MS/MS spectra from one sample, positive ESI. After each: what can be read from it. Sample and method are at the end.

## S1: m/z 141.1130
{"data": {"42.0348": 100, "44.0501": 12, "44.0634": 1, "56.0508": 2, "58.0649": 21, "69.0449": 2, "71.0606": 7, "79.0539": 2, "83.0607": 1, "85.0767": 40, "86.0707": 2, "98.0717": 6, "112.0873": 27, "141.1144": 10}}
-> [M+H]+, C6H12N4, C1N2CN3CN1CN(C2)C3, Methenamine [level 2]. Belongs to Organoheterocyclic compounds / Triazinanes. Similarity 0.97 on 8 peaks. tR 14.8 min.
Peak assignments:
  141.1144 C6H13N4+ (precursor)
  112.0873 C5H10N3+ loss of CH3N
  98.0717 C4H8N3+ loss of C2H5N
  85.0767 C4H9N2+ loss of C2H4N2
  83.0607 C4H7N2+ loss of C2H6N2
  71.0606 C3H7N2+ loss of C3H6N2
  69.0449 C3H5N2+ loss of C3H8N2
  58.0649 C3H8N+ loss of C3H5N3
  44.0501 C2H6N+ loss of C4H7N3
  42.0348 C2H4N+ loss of C4H9N3

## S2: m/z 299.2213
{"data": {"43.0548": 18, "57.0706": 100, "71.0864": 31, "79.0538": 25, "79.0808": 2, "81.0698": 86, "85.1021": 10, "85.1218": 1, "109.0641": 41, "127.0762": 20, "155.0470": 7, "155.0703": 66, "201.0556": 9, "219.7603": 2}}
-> Ion C17H31O4+, likely [M+H]+ of C17H30O4; structure open. tR 14.9 min.
Peak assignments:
  155.0703 C8H11O3+
  127.0762 C7H11O2+
  109.0641 C7H9O+
  85.1021 C6H13+
  81.0698 C6H9+
  79.0538 C6H7+
  71.0864 C5H11+
  57.0706 C4H9+
  43.0548 C3H7+
Structure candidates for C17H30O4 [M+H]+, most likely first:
  2-(7-methyloctoxycarbonyl)cyclohexane-1-carboxylic acid, CC(C)CCCCCCOC(=O)C1CCCCC1C(=O)O (in silico), p=7%
  Mono-isononyl-cyclohexane-1,2-dicarboxylate, CCCCC(C)CCCOC(=O)C1CCCCC1C(=O)O, p=5%
  something else, p=88%

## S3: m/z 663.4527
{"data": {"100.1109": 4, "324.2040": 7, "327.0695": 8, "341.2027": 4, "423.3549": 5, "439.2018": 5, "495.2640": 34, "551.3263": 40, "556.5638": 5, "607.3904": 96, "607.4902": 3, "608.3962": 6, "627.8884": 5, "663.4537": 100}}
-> [M+H]+ of C42H63O4P: Tris(2,4-di-tert-butylphenyl)phosphate, CC(C)(C)c1ccc(OP(=O)(Oc2ccc(C(C)(C)C)cc2C(C)(C)C)Oc2ccc(C(C)(C)C)cc2C(C)(C)C)c(C(C)(C)C)c1. Class: Organic phosphoric acids and derivatives. tR 14.9 min.
Peak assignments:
  663.4537 C42H64O4P+ (precursor)
  607.3904 C38H56O4P+ loss of C4H8
  551.3263 C34H48O4P+
  495.2640 C30H40O4P+
  439.2018 C26H32O4P+
Structure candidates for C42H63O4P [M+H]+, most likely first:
  Tris(2,4-di-tert-butylphenyl)phosphate, CC(C)(C)c1ccc(OP(=O)(Oc2ccc(C(C)(C)C)cc2C(C)(C)C)Oc2ccc(C(C)(C)C)cc2C(C)(C)C)c(C(C)(C)C)c1, p=90%
  something else, p=10%

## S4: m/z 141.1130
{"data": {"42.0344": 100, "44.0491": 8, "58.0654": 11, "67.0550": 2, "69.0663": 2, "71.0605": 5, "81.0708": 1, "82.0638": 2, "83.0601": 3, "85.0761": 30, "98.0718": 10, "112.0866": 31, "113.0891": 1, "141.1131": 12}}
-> Level 2: Methenamine | C6H12N4 | [M+H]+ | N12CN3CN(C1)CN(C2)C3. Compound class: Organoheterocyclic compounds > Triazinanes. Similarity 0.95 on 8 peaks. tR 15.0 min.
Peak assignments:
  141.1131 C6H13N4+ (precursor)
  112.0866 C5H10N3+ loss of CH3N
  98.0718 C4H8N3+ loss of C2H5N
  85.0761 C4H9N2+ loss of C2H4N2
  83.0601 C4H7N2+ loss of C2H6N2
  71.0605 C3H7N2+ loss of C3H6N2
  58.0654 C3H8N+ loss of C3H5N3
  44.0491 C2H6N+ loss of C4H7N3
  42.0344 C2H4N+ loss of C4H9N3

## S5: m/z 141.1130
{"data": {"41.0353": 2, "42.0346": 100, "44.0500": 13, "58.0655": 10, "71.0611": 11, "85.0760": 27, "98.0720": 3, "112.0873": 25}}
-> C6H12N4, seen as [M+H]+. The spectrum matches Methenamine, C1N2CN3CN1CN(C2)C3 (MSI level 2). Compound class: Organoheterocyclic compounds > Triazinanes. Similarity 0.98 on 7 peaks. tR 15.0 min.
Peak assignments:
  112.0873 C5H10N3+ loss of CH3N
  98.0720 C4H8N3+ loss of C2H5N
  85.0760 C4H9N2+ loss of C2H4N2
  71.0611 C3H7N2+ loss of C3H6N2
  58.0655 C3H8N+ loss of C3H5N3
  44.0500 C2H6N+ loss of C4H7N3
  42.0346 C2H4N+ loss of C4H9N3

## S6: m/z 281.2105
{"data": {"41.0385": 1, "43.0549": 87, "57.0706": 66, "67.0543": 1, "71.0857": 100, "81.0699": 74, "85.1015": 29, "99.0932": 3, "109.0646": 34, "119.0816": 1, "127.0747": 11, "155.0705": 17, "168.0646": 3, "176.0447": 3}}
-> Composition C17H29O3+; not identified further. tR 15.1 min.
Peak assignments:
  155.0705 C8H11O3+
  127.0747 C7H11O2+
  109.0646 C7H9O+
  85.1015 C6H13+
  81.0699 C6H9+
  71.0857 C5H11+
  57.0706 C4H9+
  43.0549 C3H7+

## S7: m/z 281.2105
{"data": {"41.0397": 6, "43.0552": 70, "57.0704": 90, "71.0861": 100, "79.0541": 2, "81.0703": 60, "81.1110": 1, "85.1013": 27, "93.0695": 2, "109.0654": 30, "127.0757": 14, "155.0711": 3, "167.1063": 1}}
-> Composition C17H29O3+; not identified further. tR 15.2 min.
Peak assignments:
  127.0757 C7H11O2+
  109.0654 C7H9O+
  85.1013 C6H13+
  81.0703 C6H9+
  71.0861 C5H11+
  57.0704 C4H9+
  43.0552 C3H7+
  41.0397 C3H5+

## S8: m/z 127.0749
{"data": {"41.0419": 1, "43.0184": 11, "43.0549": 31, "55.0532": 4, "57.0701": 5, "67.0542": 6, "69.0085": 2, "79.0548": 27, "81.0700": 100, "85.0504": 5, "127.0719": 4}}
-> Composition C7H11O2+; not identified further. tR 15.2 min.
Peak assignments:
  81.0700 C6H9+ loss of CH2O2
  79.0548 C6H7+ loss of CH4O2
  67.0542 C5H7+ loss of C2H4O2
  57.0701 C4H9+ loss of C3H2O2
  43.0549 C3H7+ loss of C4H4O2
  43.0184 C2H3O+ loss of C5H8O

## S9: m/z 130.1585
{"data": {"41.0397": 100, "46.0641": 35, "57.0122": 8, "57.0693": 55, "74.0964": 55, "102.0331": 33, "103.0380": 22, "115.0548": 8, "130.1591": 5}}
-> Composition C8H20N+; not identified further. tR 15.2 min.
Peak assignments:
  130.1591 C8H20N+ (precursor)
  74.0964 C4H12N+ loss of C4H8
  57.0693 C4H9+ loss of C4H11N
  46.0641 C2H8N+ loss of C6H12
  41.0397 C3H5+ loss of C5H15N

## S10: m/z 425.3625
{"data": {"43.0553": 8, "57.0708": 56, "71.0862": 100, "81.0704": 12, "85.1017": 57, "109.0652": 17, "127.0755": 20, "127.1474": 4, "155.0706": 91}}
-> Level 2: DINCH | C26H48O4 | [M+H]+ | CC(C)CCCCCCOC(=O)C1CCCCC1C(=O)OCCCCCCC(C)C. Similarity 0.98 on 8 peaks. tR 15.2 min.
Peak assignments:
  155.0706 C8H11O3+
  127.1474 C9H19+
  127.0755 C7H11O2+
  109.0652 C7H9O+
  85.1017 C6H13+
  81.0704 C6H9+
  71.0862 C5H11+
  57.0708 C4H9+

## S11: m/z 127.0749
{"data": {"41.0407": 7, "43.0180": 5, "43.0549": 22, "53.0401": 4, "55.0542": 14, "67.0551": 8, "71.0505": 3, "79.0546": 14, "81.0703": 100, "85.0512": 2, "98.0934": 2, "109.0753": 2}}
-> Composition C7H11O2+; not identified further. tR 15.2 min.
Peak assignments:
  81.0703 C6H9+ loss of CH2O2
  79.0546 C6H7+ loss of CH4O2
  67.0551 C5H7+ loss of C2H4O2
  55.0542 C4H7+ loss of C3H4O2
  43.0549 C3H7+ loss of C4H4O2
  43.0180 C2H3O+ loss of C5H8O

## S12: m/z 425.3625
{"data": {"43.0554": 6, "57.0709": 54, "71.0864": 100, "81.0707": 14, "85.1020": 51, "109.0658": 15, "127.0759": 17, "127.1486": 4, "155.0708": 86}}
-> DINCH, C26H48O4, [M+H]+, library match (level 2). SMILES CC(C)CCCCCCOC(=O)C1CCCCC1C(=O)OCCCCCCC(C)C. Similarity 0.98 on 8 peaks. tR 15.2 min.
Peak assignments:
  155.0708 C8H11O3+
  127.1486 C9H19+
  127.0759 C7H11O2+
  109.0658 C7H9O+
  85.1020 C6H13+
  81.0707 C6H9+
  71.0864 C5H11+
  57.0709 C4H9+

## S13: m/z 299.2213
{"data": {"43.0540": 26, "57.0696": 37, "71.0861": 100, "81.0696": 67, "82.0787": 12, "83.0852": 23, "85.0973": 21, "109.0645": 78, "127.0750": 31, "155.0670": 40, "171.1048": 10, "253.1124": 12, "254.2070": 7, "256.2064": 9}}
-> Ion C17H31O4+, likely [M+H]+ of C17H30O4; structure open. tR 15.3 min.
Peak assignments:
  127.0750 C7H11O2+
  109.0645 C7H9O+
  83.0852 C6H11+
  81.0696 C6H9+
  71.0861 C5H11+
  57.0696 C4H9+
  43.0540 C3H7+
Structure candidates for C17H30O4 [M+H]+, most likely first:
  2-(7-methyloctoxycarbonyl)cyclohexane-1-carboxylic acid, CC(C)CCCCCCOC(=O)C1CCCCC1C(=O)O (in silico), p=7%
  Mono-isononyl-cyclohexane-1,2-dicarboxylate, CCCCC(C)CCCOC(=O)C1CCCCC1C(=O)O, p=5%
  something else, p=88%

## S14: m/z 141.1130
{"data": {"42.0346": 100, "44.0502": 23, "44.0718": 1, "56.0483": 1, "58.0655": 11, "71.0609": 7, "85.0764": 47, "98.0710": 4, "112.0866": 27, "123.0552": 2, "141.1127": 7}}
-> Level 2: Methenamine | C6H12N4 | [M+H]+ | C1N2CN3CN1CN(C2)C3. Class: Organoheterocyclic compounds > Triazinanes. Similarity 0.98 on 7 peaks. tR 15.3 min.
Peak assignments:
  141.1127 C6H13N4+ (precursor)
  112.0866 C5H10N3+ loss of CH3N
  98.0710 C4H8N3+ loss of C2H5N
  85.0764 C4H9N2+ loss of C2H4N2
  71.0609 C3H7N2+ loss of C3H6N2
  58.0655 C3H8N+ loss of C3H5N3
  44.0502 C2H6N+ loss of C4H7N3
  42.0346 C2H4N+ loss of C4H9N3

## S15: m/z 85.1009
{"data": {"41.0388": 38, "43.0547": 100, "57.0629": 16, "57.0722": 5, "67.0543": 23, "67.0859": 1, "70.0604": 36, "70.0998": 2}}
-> Composition C6H13+; not identified further. Another ion of the same compound would help confirm this. tR 15.3 min.
Peak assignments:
  43.0547 C3H7+ loss of C3H6
  41.0388 C3H5+ loss of C3H8

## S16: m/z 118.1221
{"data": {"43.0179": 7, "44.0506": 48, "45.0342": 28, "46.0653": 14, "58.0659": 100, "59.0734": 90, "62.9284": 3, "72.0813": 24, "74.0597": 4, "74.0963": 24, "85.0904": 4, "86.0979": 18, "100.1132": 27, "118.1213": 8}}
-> C6H15NO, [M+H]+: N,N-Diethylethanolamine or an isomer (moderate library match). C(C)N(CC)CCO. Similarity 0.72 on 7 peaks. tR 15.4 min.
Peak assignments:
  118.1213 C6H16NO+ (precursor)
  100.1132 C6H14N+ loss of H2O
  74.0963 C4H12N+ loss of C2H4O
  72.0813 C4H10N+ loss of C2H6O
  58.0659 C3H8N+ loss of C3H8O
  46.0653 C2H8N+ loss of C4H8O
  45.0342 C2H5O+ loss of C4H11N
  44.0506 C2H6N+ loss of C4H10O

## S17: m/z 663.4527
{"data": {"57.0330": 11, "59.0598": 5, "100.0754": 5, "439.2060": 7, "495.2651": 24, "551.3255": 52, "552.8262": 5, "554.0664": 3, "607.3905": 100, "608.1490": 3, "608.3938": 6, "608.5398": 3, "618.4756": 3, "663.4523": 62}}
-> [M+H]+ of C42H63O4P: Tris(2,4-di-tert-butylphenyl)phosphate, CC(C)(C)c1ccc(OP(=O)(Oc2ccc(C(C)(C)C)cc2C(C)(C)C)Oc2ccc(C(C)(C)C)cc2C(C)(C)C)c(C(C)(C)C)c1. tR 15.7 min.
Peak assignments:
  663.4523 C42H64O4P+ (precursor)
  607.3905 C38H56O4P+ loss of C4H8
  551.3255 C34H48O4P+
  495.2651 C30H40O4P+
  439.2060 C26H32O4P+
  57.0330 C3H5O+
Structure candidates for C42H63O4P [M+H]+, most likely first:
  Tris(2,4-di-tert-butylphenyl)phosphate, CC(C)(C)c1ccc(OP(=O)(Oc2ccc(C(C)(C)C)cc2C(C)(C)C)Oc2ccc(C(C)(C)C)cc2C(C)(C)C)c(C(C)(C)C)c1, p=91%
  something else, p=9%

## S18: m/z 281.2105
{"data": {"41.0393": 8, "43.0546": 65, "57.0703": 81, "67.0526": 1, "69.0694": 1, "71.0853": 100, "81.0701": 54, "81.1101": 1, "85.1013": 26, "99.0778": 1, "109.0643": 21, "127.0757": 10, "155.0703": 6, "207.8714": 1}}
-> Composition C17H29O3+; not identified further. tR 15.7 min.
Peak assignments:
  155.0703 C8H11O3+
  127.0757 C7H11O2+
  109.0643 C7H9O+
  85.1013 C6H13+
  81.0701 C6H9+
  71.0853 C5H11+
  57.0703 C4H9+
  43.0546 C3H7+
  41.0393 C3H5+

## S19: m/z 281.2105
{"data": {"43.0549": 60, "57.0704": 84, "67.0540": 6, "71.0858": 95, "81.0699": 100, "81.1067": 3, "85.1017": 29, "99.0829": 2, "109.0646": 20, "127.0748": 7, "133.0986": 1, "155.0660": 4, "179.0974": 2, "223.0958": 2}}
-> Composition C17H29O3+; not identified further. tR 15.7 min.
Peak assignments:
  127.0748 C7H11O2+
  109.0646 C7H9O+
  85.1017 C6H13+
  81.0699 C6H9+
  71.0858 C5H11+
  67.0540 C5H7+
  57.0704 C4H9+
  43.0549 C3H7+

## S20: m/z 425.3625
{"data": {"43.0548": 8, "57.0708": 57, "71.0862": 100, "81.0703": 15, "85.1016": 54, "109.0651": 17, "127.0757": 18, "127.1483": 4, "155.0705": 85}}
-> [M+H]+, C26H48O4, CC(C)CCCCCCOC(=O)C1CCCCC1C(=O)OCCCCCCC(C)C, DINCH [level 2]. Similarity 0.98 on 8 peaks. tR 15.7 min.
Peak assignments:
  155.0705 C8H11O3+
  127.1483 C9H19+
  127.0757 C7H11O2+
  109.0651 C7H9O+
  85.1016 C6H13+
  81.0703 C6H9+
  71.0862 C5H11+
  57.0708 C4H9+

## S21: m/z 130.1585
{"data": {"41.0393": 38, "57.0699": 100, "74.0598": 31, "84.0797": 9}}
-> Composition C8H20N+; not identified further. Class: Organonitrogen compounds. tR 15.8 min.
Peak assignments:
  57.0699 C4H9+ loss of C4H11N
  41.0393 C3H5+ loss of C5H15N

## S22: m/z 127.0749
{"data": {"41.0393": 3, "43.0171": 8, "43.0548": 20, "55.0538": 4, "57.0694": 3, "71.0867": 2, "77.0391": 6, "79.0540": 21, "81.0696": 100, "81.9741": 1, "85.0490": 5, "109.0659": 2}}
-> Composition C7H11O2+; not identified further. tR 15.8 min.
Peak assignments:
  81.0696 C6H9+ loss of CH2O2
  79.0540 C6H7+ loss of CH4O2
  77.0391 C6H5+ loss of CH6O2
  43.0548 C3H7+ loss of C4H4O2
  43.0171 C2H3O+ loss of C5H8O

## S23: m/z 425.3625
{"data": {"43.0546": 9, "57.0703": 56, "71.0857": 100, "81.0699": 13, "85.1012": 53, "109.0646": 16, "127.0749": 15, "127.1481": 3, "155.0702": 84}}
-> Putatively DINCH (C26H48O4, [M+H]+): C(=O)(OCCCCCCC(C)C)C1CCCCC1C(=O)OCCCCCCC(C)C. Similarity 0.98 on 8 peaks. tR 15.8 min.
Peak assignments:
  155.0702 C8H11O3+
  127.1481 C9H19+
  127.0749 C7H11O2+
  109.0646 C7H9O+
  85.1012 C6H13+
  81.0699 C6H9+
  71.0857 C5H11+
  57.0703 C4H9+

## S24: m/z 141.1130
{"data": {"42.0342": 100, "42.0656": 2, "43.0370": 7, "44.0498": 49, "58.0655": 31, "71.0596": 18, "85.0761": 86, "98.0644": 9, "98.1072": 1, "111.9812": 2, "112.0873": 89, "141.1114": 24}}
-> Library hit: Methenamine; C6H12N4; [M+H]+; C1N2CN3CN1CN(C2)C3. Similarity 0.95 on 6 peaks. tR 15.8 min.
Peak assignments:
  112.0873 C5H10N3+ loss of CH3N
  85.0761 C4H9N2+ loss of C2H4N2
  71.0596 C3H7N2+ loss of C3H6N2
  58.0655 C3H8N+ loss of C3H5N3
  44.0498 C2H6N+ loss of C4H7N3
  42.0342 C2H4N+ loss of C4H9N3

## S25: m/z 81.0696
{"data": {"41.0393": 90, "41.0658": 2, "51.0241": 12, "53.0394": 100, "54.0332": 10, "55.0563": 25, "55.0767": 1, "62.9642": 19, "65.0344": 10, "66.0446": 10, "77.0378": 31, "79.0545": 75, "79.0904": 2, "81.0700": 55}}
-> Composition C6H9+; not identified further. May be an in-source fragment. tR 15.8 min.
Peak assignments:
  81.0700 C6H9+ (precursor)
  53.0394 C4H5+ loss of C2H4
  41.0393 C3H5+ loss of C3H4

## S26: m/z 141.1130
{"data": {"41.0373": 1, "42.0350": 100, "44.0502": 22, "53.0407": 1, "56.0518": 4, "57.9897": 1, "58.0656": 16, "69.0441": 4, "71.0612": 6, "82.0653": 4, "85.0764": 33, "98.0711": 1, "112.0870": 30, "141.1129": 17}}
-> Level 2: Methenamine | C6H12N4 | [M+H]+ | C1N2CN3CN1CN(C2)C3. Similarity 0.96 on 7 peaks. tR 15.8 min.
Peak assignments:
  141.1129 C6H13N4+ (precursor)
  112.0870 C5H10N3+ loss of CH3N
  98.0711 C4H8N3+ loss of C2H5N
  85.0764 C4H9N2+ loss of C2H4N2
  71.0612 C3H7N2+ loss of C3H6N2
  69.0441 C3H5N2+ loss of C3H8N2
  58.0656 C3H8N+ loss of C3H5N3
  44.0502 C2H6N+ loss of C4H7N3

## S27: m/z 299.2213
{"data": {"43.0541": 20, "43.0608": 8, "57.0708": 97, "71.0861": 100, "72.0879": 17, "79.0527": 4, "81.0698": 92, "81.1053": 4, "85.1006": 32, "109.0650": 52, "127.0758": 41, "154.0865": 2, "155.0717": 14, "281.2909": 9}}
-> Ion C17H31O4+, likely [M+H]+ of C17H30O4; structure open. tR 15.9 min.
Peak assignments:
  127.0758 C7H11O2+
  109.0650 C7H9O+
  85.1006 C6H13+
  81.0698 C6H9+
  71.0861 C5H11+
  57.0708 C4H9+
  43.0541 C3H7+
Structure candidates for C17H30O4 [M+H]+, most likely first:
  2-(7-methyloctoxycarbonyl)cyclohexane-1-carboxylic acid, CC(C)CCCCCCOC(=O)C1CCCCC1C(=O)O (in silico), p=7%
  Mono-isononyl-cyclohexane-1,2-dicarboxylate, CCCCC(C)CCCOC(=O)C1CCCCC1C(=O)O, p=5%
  something else, p=88%

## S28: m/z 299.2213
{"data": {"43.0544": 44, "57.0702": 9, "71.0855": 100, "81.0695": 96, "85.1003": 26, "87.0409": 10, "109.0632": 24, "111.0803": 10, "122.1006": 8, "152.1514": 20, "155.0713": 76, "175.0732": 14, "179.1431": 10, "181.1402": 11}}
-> Ion C17H31O4+, likely [M+H]+ of C17H30O4; structure open. tR 15.9 min.
Peak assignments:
  179.1431 C12H19O+
  155.0713 C8H11O3+
  111.0803 C7H11O+
  85.1003 C6H13+
  81.0695 C6H9+
  71.0855 C5H11+
  57.0702 C4H9+
  43.0544 C3H7+
Structure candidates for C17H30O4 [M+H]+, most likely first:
  2-(7-methyloctoxycarbonyl)cyclohexane-1-carboxylic acid, CC(C)CCCCCCOC(=O)C1CCCCC1C(=O)O (in silico), p=7%
  Mono-isononyl-cyclohexane-1,2-dicarboxylate, CCCCC(C)CCCOC(=O)C1CCCCC1C(=O)O, p=5%
  something else, p=88%

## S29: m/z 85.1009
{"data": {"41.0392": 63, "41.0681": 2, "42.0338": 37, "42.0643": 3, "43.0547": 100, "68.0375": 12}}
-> Composition C6H13+; not identified further. May be an in-source fragment. tR 16.0 min.
Peak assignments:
  43.0547 C3H7+ loss of C3H6
  41.0392 C3H5+ loss of C3H8

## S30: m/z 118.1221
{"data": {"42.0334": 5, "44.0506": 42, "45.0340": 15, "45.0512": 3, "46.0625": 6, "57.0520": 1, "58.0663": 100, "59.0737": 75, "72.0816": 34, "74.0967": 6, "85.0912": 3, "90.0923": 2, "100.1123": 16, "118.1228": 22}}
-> Formula C6H15NO, ion [M+H]+. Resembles N,N-Diethylethanolamine (CCN(CC)CCO) but not peak for peak; possibly an isomer. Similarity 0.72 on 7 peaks. tR 16.0 min.
Peak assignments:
  118.1228 C6H16NO+ (precursor)
  100.1123 C6H14N+ loss of H2O
  74.0967 C4H12N+ loss of C2H4O
  72.0816 C4H10N+ loss of C2H6O
  58.0663 C3H8N+ loss of C3H8O
  45.0340 C2H5O+ loss of C4H11N
  44.0506 C2H6N+ loss of C4H10O

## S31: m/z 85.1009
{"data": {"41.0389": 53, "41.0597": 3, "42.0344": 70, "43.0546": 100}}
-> Composition C6H13+; not identified further. May be an in-source fragment. tR 16.0 min.
Peak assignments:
  43.0546 C3H7+ loss of C3H6
  41.0389 C3H5+ loss of C3H8

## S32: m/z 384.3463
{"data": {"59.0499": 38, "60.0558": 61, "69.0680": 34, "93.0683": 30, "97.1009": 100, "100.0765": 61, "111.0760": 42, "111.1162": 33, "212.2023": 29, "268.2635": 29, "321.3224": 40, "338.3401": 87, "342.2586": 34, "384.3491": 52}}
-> Ion C23H46NO3+, likely [M+H]+ of C23H45NO3; structure open. tR 16.0 min.
Peak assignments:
  384.3491 C23H46NO3+ (precursor)
  338.3401 C22H44NO+ loss of CH2O2
  268.2635 C17H34NO+
  212.2023 C13H26NO+
  111.1162 C8H15+
  100.0765 C5H10NO+
  97.1009 C7H13+
  59.0499 C3H7O+
Structure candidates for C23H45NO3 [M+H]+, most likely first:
  23-amino-23-oxotricosanoic acid, NC(=O)CCCCCCCCCCCCCCCCCCCCCC(=O)O, p=15%
  something else, p=85%

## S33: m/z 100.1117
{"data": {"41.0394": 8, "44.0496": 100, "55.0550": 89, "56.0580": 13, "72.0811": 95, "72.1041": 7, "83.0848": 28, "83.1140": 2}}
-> Ion C6H14N+, likely [M+H]+ of C6H13N; structure open. tR 16.1 min.
Peak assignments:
  83.0848 C6H11+ loss of NH3
  72.0811 C4H10N+ loss of C2H4
  55.0550 C4H7+ loss of C2H7N
  44.0496 C2H6N+ loss of C4H8
  41.0394 C3H5+ loss of C3H9N
Structure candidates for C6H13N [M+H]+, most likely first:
  Cyclohexylamine, NC1CCCCC1, p=15%
  CC1CCCCN1, p=7%
  something else, p=78%

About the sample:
Organism: Homo sapiens
Mass spectrometer: 6545 Q-TOF LC/MS
Sample: a blank or control run
Study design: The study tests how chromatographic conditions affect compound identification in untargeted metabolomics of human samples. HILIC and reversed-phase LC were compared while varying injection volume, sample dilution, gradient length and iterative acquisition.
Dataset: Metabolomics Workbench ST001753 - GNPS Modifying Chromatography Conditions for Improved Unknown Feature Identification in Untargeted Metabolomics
